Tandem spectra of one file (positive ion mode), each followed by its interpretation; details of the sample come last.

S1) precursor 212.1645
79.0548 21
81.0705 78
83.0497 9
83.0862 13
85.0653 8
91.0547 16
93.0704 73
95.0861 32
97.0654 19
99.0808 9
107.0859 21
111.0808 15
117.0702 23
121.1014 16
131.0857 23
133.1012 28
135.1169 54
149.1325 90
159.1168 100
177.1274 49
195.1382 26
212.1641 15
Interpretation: Ion formula C12H22NO2+; adduct and structure open. tR 6.3 min.
Peaks:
- 79.0548 C6H7+
- 81.0705 C6H9+
- 83.0497 C5H7O+
- 83.0862 C6H11+
- 85.0653 C5H9O+
- 91.0547 C7H7+
- 93.0704 C7H9+
- 95.0861 C7H11+
- 97.0654 C6H9O+
- 99.0808 C6H11O+
- 107.0859 C8H11+
- 111.0808 C7H11O+
- 117.0702 C9H9+
- 121.1014 C9H13+
- 131.0857 C10H11+
- 133.1012 C10H13+
- 135.1169 C10H15+
- 149.1325 C11H17+
- 159.1168 C12H15+
- 177.1274 C12H17O+
- 195.1382 C12H19O2+
- 212.1641 C12H22NO2+ precursor

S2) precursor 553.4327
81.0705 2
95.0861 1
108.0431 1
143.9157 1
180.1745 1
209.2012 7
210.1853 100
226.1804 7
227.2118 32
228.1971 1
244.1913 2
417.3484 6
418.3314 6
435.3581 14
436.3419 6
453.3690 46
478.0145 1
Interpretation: No confident match or formula. tR 5.6 min.

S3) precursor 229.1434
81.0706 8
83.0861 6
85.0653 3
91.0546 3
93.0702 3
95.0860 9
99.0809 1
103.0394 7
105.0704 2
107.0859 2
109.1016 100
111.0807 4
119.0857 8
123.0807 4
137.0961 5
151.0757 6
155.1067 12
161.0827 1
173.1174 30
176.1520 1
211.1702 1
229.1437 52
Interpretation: Ion C12H21O4+, likely [M+H]+ of C12H20O4; structure open. tR 6.2 min.
Peaks:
- 81.0706 C6H9+
- 83.0861 C6H11+
- 95.0860 C7H11+
- 103.0394 C4H7O3+
- 109.1016 C8H13+
- 111.0807 C7H11O+
- 119.0857 C9H11+
- 137.0961 C9H13O+
- 151.0757 C9H11O2+
- 155.1067 C9H15O2+
- 173.1174 C9H17O3+
- 229.1437 C12H21O4+ precursor

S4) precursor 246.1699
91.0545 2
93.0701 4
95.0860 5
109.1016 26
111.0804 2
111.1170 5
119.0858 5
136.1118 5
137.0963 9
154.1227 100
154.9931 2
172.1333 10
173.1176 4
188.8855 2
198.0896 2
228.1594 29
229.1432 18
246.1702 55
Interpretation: Ion formula C12H24NO4+; adduct and structure open. tR 6.3 min.
Peaks:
- 95.0860 C7H11+
- 109.1016 C8H13+
- 111.1170 C8H15+
- 119.0858 C9H11+
- 136.1118 C9H14N+
- 137.0963 C9H13O+
- 154.1227 C9H16NO+
- 172.1333 C9H18NO2+
- 228.1594 C12H22NO3+
- 229.1432 C12H21O4+
- 246.1702 C12H24NO4+ precursor

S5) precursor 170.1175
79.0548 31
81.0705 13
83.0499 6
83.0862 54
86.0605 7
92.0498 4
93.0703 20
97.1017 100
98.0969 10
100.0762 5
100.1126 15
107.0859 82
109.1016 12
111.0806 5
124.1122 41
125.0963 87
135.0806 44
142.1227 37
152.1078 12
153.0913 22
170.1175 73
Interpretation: Ion formula C9H16NO2+; adduct and structure open. Possibly formed in the source. tR 6.1 min.
Peaks:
- 79.0548 C6H7+
- 81.0705 C6H9+
- 83.0499 C5H7O+
- 83.0862 C6H11+
- 86.0605 C4H8NO+
- 93.0703 C7H9+
- 97.1017 C7H13+
- 98.0969 C6H12N+
- 100.0762 C5H10NO+
- 100.1126 C6H14N+
- 107.0859 C8H11+
- 109.1016 C8H13+
- 111.0806 C7H11O+
- 124.1122 C8H14N+
- 125.0963 C8H13O+
- 135.0806 C9H11O+
- 142.1227 C8H16NO+
- 152.1078 C9H14NO+
- 153.0913 C9H13O2+
- 170.1175 C9H16NO2+ precursor

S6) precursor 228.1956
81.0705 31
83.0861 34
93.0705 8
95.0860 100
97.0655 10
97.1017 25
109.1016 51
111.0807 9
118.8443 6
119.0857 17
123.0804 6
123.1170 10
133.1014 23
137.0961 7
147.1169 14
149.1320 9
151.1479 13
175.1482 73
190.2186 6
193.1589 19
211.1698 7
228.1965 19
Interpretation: Ion formula C13H26NO2+; adduct and structure open. Class: Fatty Acyls. tR 7.2 min.
Peaks:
- 81.0705 C6H9+
- 83.0861 C6H11+
- 93.0705 C7H9+
- 95.0860 C7H11+
- 97.0655 C6H9O+
- 97.1017 C7H13+
- 109.1016 C8H13+
- 111.0807 C7H11O+
- 119.0857 C9H11+
- 123.0804 C8H11O+
- 123.1170 C9H15+
- 133.1014 C10H13+
- 147.1169 C11H15+
- 149.1320 C11H17+
- 151.1479 C11H19+
- 175.1482 C13H19+
- 193.1589 C13H21O+
- 211.1698 C13H23O2+
- 228.1965 C13H26NO2+ precursor

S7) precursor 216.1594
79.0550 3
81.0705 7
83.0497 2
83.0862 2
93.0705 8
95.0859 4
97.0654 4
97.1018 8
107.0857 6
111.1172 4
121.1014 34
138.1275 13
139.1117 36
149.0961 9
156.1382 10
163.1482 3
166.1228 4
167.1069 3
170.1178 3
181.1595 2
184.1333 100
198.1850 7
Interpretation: Ion C11H22NO3+, likely [M+H]+ of C11H21NO3; structure open. Class: Fatty Acyls. tR 6.2 min.
Peaks:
- 81.0705 C6H9+
- 93.0705 C7H9+
- 95.0859 C7H11+
- 97.1018 C7H13+
- 107.0857 C8H11+
- 111.1172 C8H15+
- 121.1014 C9H13+
- 138.1275 C9H16N+
- 139.1117 C9H15O+
- 149.0961 C10H13O+
- 156.1382 C9H18NO+
- 184.1333 C10H18NO2+

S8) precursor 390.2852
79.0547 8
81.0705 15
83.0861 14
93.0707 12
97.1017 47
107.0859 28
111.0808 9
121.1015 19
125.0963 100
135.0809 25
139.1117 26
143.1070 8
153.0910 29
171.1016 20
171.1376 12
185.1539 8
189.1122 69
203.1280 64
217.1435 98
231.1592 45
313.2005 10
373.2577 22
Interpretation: Ion formula C20H40NO6+; adduct and structure open. tR 5.6 min.
Peaks:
- 79.0547 C6H7+
- 81.0705 C6H9+
- 83.0861 C6H11+
- 93.0707 C7H9+
- 97.1017 C7H13+
- 107.0859 C8H11+
- 111.0808 C7H11O+
- 121.1015 C9H13+
- 125.0963 C8H13O+
- 135.0809 C9H11O+
- 139.1117 C9H15O+
- 143.1070 C8H15O2+
- 153.0910 C9H13O2+
- 171.1016 C9H15O3+
- 171.1376 C10H19O2+
- 185.1539 C11H21O2+
- 189.1122 C9H17O4+
- 203.1280 C10H19O4+
- 217.1435 C11H21O4+
- 231.1592 C12H23O4+

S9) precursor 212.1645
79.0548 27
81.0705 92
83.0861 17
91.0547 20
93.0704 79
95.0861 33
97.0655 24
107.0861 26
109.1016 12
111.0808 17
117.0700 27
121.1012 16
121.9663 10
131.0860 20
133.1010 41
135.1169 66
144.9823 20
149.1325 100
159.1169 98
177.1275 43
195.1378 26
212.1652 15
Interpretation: Ion formula C12H22NO2+; adduct and structure open. tR 6.4 min.
Peaks:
- 79.0548 C6H7+
- 81.0705 C6H9+
- 83.0861 C6H11+
- 91.0547 C7H7+
- 93.0704 C7H9+
- 95.0861 C7H11+
- 97.0655 C6H9O+
- 107.0861 C8H11+
- 109.1016 C8H13+
- 111.0808 C7H11O+
- 117.0700 C9H9+
- 121.1012 C9H13+
- 131.0860 C10H11+
- 133.1010 C10H13+
- 135.1169 C10H15+
- 149.1325 C11H17+
- 159.1169 C12H15+
- 177.1275 C12H17O+
- 195.1378 C12H19O2+
- 212.1652 C12H22NO2+ precursor

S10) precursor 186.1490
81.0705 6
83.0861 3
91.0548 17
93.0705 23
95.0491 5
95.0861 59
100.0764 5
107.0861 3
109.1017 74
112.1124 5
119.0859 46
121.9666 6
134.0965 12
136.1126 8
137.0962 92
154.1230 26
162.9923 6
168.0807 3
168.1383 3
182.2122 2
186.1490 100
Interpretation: Ion formula C10H20NO2+; adduct and structure open. tR 5.5 min.
Peaks:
- 81.0705 C6H9+
- 91.0548 C7H7+
- 93.0705 C7H9+
- 95.0491 C6H7O+
- 95.0861 C7H11+
- 100.0764 C5H10NO+
- 109.1017 C8H13+
- 112.1124 C7H14N+
- 119.0859 C9H11+
- 134.0965 C9H12N+
- 136.1126 C9H14N+
- 137.0962 C9H13O+
- 154.1230 C9H16NO+
- 186.1490 C10H20NO2+ precursor

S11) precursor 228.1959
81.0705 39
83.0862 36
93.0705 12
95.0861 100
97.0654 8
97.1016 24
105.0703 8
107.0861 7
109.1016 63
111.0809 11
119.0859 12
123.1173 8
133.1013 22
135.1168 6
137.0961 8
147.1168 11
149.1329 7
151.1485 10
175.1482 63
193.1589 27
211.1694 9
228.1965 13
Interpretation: Ion formula C13H26NO2+; adduct and structure open. Class: Fatty Acyls. tR 5.7 min.
Peaks:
- 81.0705 C6H9+
- 83.0862 C6H11+
- 93.0705 C7H9+
- 95.0861 C7H11+
- 97.0654 C6H9O+
- 97.1016 C7H13+
- 105.0703 C8H9+
- 107.0861 C8H11+
- 109.1016 C8H13+
- 111.0809 C7H11O+
- 119.0859 C9H11+
- 123.1173 C9H15+
- 133.1013 C10H13+
- 135.1168 C10H15+
- 147.1168 C11H15+
- 149.1329 C11H17+
- 151.1485 C11H19+
- 175.1482 C13H19+
- 193.1589 C13H21O+
- 211.1694 C13H23O2+
- 228.1965 C13H26NO2+ precursor

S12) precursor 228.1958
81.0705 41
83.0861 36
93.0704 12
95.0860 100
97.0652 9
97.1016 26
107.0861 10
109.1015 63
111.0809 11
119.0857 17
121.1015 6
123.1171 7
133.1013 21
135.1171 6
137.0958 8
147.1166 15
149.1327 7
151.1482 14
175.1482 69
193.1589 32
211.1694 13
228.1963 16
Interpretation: Ion formula C13H26NO2+; adduct and structure open. Class: Fatty Acyls. tR 6.6 min.
Peaks:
- 81.0705 C6H9+
- 83.0861 C6H11+
- 93.0704 C7H9+
- 95.0860 C7H11+
- 97.0652 C6H9O+
- 97.1016 C7H13+
- 107.0861 C8H11+
- 109.1015 C8H13+
- 111.0809 C7H11O+
- 119.0857 C9H11+
- 121.1015 C9H13+
- 123.1171 C9H15+
- 133.1013 C10H13+
- 135.1171 C10H15+
- 147.1166 C11H15+
- 149.1327 C11H17+
- 151.1482 C11H19+
- 175.1482 C13H19+
- 193.1589 C13H21O+
- 211.1694 C13H23O2+
- 228.1963 C13H26NO2+ precursor

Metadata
Instrument: Q Exactive
Study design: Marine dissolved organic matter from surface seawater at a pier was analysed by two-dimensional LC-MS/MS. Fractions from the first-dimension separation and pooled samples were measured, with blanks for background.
Method: basic mobile phase
Run type: blank
Study: 2D-DOM I
